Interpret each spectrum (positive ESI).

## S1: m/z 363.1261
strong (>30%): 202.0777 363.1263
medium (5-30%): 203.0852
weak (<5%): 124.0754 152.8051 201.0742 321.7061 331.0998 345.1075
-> Formula only (level 4): C22H19ClN2O, [M+H]+. tR 1.2 min.
Fragment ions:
  331.0998 = C21H16ClN2+
  363.1263 = C22H20ClN2O+ precursor

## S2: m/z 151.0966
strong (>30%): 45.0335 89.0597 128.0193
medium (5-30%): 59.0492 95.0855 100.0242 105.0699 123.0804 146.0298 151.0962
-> C6H15O4+; most likely C6H14O4 as [M+H]+. No structure assigned. tR 1.2 min.
Fragment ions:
  45.0335 = C2H5O+
  59.0492 = C3H7O+
  89.0597 = C4H9O2+
  151.0962 = C6H15O4+ precursor
Ranked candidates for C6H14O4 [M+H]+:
  Triethylene glycol, OCCOCCOCCO (0.46)
  not listed (0.54)

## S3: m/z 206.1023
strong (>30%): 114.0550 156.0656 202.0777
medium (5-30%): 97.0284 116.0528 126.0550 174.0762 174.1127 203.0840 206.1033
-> C8H16NO5+; most likely C8H15NO5 as [M+H]+. No structure assigned. Likely class: Organooxygen compounds. tR 1.2 min.
Fragment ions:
  97.0284 = C5H5O2+
  114.0550 = C5H8NO2+
  126.0550 = C6H8NO2+
  156.0656 = C7H10NO3+
  174.0762 = C7H12NO4+
  206.1033 = C8H16NO5+ precursor
Ranked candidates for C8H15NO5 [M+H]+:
  COC1OC(CO)C(O)C1NC(C)=O (0.17)
  N-(4,5-dihydroxy-6-methoxyoxan-3-yl)acetamide, COC1OCC(NC(C)=O)C(O)C1O (0.04)
  not listed (0.79)

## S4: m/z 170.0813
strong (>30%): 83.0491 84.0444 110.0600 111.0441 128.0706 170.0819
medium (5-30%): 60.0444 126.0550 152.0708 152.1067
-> Composition C8H12NO3+; not identified further. tR 1.2 min.
Fragment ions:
  60.0444 = C2H6NO+
  83.0491 = C5H7O+
  84.0444 = C4H6NO+
  110.0600 = C6H8NO+
  111.0441 = C6H7O2+
  126.0550 = C6H8NO2+
  128.0706 = C6H10NO2+
  152.0708 = C8H10NO2+
  170.0819 = C8H12NO3+ precursor

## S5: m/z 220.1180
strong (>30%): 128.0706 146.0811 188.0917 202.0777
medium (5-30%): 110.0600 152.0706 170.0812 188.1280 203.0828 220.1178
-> C9H18NO5+; most likely C9H17NO5 as [M+H]+. No structure assigned. Likely class: Organooxygen compounds. tR 1.3 min.
Fragment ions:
  110.0600 = C6H8NO+
  128.0706 = C6H10NO2+
  146.0811 = C6H12NO3+
  152.0706 = C8H10NO2+
  170.0812 = C8H12NO3+
  188.0917 = C8H14NO4+
  220.1178 = C9H18NO5+ precursor

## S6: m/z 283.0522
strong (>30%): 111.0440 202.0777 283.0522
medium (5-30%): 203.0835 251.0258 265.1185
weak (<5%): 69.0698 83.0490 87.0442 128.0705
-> Level 4: C17H12ClO2+. tR 1.4 min.
Fragment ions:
  83.0490 = C5H7O+
  111.0440 = C6H7O2+
  251.0258 = C16H8ClO+
  283.0522 = C17H12ClO2+ precursor

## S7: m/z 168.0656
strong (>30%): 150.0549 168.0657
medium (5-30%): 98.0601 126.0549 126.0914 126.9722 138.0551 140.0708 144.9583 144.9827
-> Composition C8H10NO3+; not identified further. Possibly formed in the source. tR 1.4 min.
Fragment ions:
  98.0601 = C5H8NO+
  126.0549 = C6H8NO2+
  138.0551 = C7H8NO2+
  140.0708 = C7H10NO2+
  150.0549 = C8H8NO2+
  168.0657 = C8H10NO3+ precursor

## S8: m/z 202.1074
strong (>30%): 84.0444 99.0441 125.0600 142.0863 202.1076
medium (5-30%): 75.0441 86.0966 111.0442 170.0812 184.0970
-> Composition C9H16NO4+; not identified further. tR 1.5 min.
Fragment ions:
  75.0441 = C3H7O2+
  84.0444 = C4H6NO+
  86.0966 = C5H12N+
  99.0441 = C5H7O2+
  111.0442 = C6H7O2+
  125.0600 = C7H9O2+
  142.0863 = C7H12NO2+
  170.0812 = C8H12NO3+
  184.0970 = C9H14NO3+
  202.1076 = C9H16NO4+ precursor

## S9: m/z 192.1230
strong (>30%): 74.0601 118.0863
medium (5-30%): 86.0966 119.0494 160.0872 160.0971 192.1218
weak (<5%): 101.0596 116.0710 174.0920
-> Composition C8H18NO4+; not identified further. tR 1.5 min.
Fragment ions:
  74.0601 = C3H8NO+
  86.0966 = C5H12N+
  116.0710 = C5H10NO2+
  118.0863 = C5H12NO2+
  160.0971 = C7H14NO3+
  192.1218 = C8H18NO4+ precursor

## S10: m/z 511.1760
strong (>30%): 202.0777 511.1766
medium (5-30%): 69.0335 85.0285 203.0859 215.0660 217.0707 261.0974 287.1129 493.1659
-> Formula only (level 4): C22H20F2N10O3, [M+H]+. tR 1.6 min.
Fragment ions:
  69.0335 = C4H5O+
  85.0285 = C4H5O2+
  215.0660 = C14H9F2+
  493.1659 = C22H19F2N10O2+
  511.1766 = C22H21F2N10O3+ precursor

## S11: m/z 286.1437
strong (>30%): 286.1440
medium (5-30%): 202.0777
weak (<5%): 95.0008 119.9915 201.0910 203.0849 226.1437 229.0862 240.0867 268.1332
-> Best ion formula, uncertain: C17H20NO3+. tR 1.6 min.
Fragment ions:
  201.0910 = C13H13O2+
  229.0862 = C14H13O3+
  286.1440 = C17H20NO3+ precursor

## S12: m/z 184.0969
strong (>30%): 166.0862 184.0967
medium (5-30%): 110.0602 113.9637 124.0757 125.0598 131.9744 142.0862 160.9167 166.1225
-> Composition C9H14NO3+; not identified further. tR 1.6 min.
Fragment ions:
  110.0602 = C6H8NO+
  124.0757 = C7H10NO+
  125.0598 = C7H9O2+
  142.0862 = C7H12NO2+
  166.0862 = C9H12NO2+
  184.0967 = C9H14NO3+ precursor

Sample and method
Listed for the study as a whole: Synechococcus, environmental samples
Mass spectrometer: Orbitrap Exploris 480
Sample metadata: material: marine DOM extract only; method: Pos mode, MS2, Orbitrap Exploris 480, C18
Dataset: DOM Interlab Ring Trial LCMS - Lab 26
